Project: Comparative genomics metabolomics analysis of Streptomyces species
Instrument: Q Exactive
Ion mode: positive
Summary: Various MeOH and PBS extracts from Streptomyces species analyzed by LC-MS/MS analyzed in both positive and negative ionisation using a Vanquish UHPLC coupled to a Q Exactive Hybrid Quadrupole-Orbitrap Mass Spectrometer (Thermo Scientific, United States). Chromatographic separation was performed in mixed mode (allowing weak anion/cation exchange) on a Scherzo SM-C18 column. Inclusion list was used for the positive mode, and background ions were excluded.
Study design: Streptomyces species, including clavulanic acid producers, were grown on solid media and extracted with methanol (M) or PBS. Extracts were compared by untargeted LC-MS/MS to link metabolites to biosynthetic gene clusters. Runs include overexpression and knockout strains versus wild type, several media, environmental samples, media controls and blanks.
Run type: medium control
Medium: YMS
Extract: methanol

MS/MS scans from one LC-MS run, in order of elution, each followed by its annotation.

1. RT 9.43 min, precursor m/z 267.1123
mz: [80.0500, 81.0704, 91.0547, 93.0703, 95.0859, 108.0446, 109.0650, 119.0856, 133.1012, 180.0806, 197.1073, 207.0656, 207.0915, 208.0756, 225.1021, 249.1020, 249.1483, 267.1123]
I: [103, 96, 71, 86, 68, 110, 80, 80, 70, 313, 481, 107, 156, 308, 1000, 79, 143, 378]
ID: Fragment formulas: 225.1021 C14H13N2O+, 197.1073 C13H13N2+. C16H15N2O2+; most likely C16H14N2O2 as [M+H]+. No structure assigned.

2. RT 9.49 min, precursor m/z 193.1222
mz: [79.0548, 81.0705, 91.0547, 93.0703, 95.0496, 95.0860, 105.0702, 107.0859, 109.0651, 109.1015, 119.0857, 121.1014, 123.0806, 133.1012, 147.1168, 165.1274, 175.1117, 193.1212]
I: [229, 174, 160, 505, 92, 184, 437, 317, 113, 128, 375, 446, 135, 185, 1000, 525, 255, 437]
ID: Fragment formulas: 165.1274 C11H17O+, 147.1168 C11H15+, 93.0703 C7H9+. Composition C12H17O2+; not identified further.

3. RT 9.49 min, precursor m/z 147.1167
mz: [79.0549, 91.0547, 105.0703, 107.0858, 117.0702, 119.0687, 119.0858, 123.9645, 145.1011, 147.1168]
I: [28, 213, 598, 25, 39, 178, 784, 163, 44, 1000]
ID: Fragments: 119.0858 C9H11+, 105.0703 C8H9+, 91.0547 C7H7+. Composition C11H15+; not identified further. Co-elutes with 2, which gives this ion as a fragment: possibly formed in the source.
